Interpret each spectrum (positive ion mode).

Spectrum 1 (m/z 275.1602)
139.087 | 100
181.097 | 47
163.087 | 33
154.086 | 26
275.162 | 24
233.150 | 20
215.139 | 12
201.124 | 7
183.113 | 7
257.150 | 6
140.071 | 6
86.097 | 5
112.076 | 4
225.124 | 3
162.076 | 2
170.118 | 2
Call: Ion formula C12H23N2O5+; adduct and structure open. Retention time: 116 s.

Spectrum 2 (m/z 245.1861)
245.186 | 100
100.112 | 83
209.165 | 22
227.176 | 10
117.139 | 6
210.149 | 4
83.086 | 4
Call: C12H25N2O3+; most likely C12H24N2O3 as [M+H]+. No structure assigned. Retention time: 122 s.
Structure candidates for C12H24N2O3 [M+H]+, most likely first: 6-(6-aminohexylamino)-6-oxohexanoic acid, NCCCCCCNC(=O)CCCCC(=O)O (in silico), p=0.22; none of these, p=0.78

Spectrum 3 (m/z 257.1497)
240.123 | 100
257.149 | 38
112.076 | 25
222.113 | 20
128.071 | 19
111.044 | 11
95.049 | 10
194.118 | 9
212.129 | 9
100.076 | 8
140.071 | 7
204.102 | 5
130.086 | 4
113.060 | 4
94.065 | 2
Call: Ion formula C12H21N2O4+; adduct and structure open. Retention time: 136 s.

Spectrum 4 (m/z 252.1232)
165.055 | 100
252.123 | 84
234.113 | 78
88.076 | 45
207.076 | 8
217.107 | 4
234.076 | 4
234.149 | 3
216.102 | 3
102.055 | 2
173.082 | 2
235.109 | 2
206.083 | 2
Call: Ion formula C13H18NO4+; adduct and structure open. Retention time: 141 s.

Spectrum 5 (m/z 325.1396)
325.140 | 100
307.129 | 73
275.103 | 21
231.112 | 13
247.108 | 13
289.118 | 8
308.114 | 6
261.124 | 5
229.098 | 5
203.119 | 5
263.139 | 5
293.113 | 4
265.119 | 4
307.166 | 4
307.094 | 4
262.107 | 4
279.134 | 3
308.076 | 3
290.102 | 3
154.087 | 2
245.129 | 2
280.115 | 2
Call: C15H21N2O6+; most likely C15H20N2O6 as [M+H]+. No structure assigned. Retention time: 141 s.

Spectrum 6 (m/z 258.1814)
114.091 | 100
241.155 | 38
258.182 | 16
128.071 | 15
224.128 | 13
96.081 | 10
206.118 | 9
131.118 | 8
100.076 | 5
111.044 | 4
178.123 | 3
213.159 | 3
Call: C12H24N3O3+; most likely C12H23N3O3 as [M+H]+. No structure assigned. Likely class: Fatty Acyls. Retention time: 130 s.
Structure candidates for C12H23N3O3 [M+H]+, most likely first: NC(=O)CCCCCNC(=O)CCCCC(N)=O (in silico), p=0.18; none of these, p=0.82

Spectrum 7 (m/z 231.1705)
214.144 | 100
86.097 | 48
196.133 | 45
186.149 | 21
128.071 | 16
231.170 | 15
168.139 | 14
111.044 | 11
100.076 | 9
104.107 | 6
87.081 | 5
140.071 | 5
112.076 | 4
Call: C11H23N2O3+; most likely C11H22N2O3 as [M+H]+. No structure assigned. Likely class: Fatty Acyls. Retention time: 141 s.
Structure candidates for C11H22N2O3 [M+H]+, most likely first: NC(=O)CCCCC(=O)NCCCCCO (in silico), p=0.14; none of these, p=0.86

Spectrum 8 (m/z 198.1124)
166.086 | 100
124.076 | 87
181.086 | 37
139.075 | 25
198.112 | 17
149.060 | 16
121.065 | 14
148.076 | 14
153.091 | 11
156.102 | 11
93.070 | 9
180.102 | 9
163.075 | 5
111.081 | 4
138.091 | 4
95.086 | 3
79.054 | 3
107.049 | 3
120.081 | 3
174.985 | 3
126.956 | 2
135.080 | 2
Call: Ion formula C10H16NO3+; adduct and structure open. Retention time: 112 s.

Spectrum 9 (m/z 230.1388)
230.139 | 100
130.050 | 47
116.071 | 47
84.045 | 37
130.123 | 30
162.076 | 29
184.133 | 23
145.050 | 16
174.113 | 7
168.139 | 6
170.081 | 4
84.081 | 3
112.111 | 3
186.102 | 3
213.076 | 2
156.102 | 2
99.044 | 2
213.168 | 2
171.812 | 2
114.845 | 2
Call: C11H20NO4+; most likely C11H19NO4 as [M+H]+. No structure assigned. Likely class: Carboxylic acids and derivatives. Retention time: 126 s.
Structure candidates for C11H19NO4 [M+H]+, most likely first: 2-(cyclopentylamino)-5-methoxy-5-oxopentanoic acid, COC(=O)CCC(NC1CCCC1)C(=O)O, p=0.50; O=C(O)CCCC(NC1CCCC1)C(=O)O, p=0.34; none of these, p=0.16

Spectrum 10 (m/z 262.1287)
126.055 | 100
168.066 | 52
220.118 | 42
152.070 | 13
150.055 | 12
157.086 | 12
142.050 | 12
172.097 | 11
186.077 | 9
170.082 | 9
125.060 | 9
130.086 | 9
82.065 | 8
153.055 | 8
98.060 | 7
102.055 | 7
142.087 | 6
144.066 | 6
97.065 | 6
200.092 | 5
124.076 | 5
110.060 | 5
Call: Ion formula C11H20NO6+; adduct and structure open. Retention time: 127 s.

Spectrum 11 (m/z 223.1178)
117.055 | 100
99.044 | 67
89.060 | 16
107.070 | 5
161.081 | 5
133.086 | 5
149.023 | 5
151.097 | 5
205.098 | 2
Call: Ion formula C9H19O6+; adduct and structure open. Retention time: 135 s.

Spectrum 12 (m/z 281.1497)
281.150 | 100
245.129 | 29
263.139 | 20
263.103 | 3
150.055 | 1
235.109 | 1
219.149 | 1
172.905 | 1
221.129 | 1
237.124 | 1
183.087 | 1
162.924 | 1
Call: Ion formula C14H21N2O4+; adduct and structure open. Retention time: 124 s.
Structure candidates for C14H20N2O4 [M+H]+, most likely first: NCCCC(NC(Cc1ccccc1)C(=O)O)C(=O)O, p=0.16; 2,5-bis(propylamino)terephthalic acid, CCCNc1cc(C(=O)O)c(NCCC)cc1C(=O)O, p=0.09; none of these, p=0.75

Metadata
Source given for the study: environmental samples
Acquired on: Q Exactive
Sample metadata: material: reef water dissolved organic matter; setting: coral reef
Study: Moorea2021 Diel PearlJam Recharge
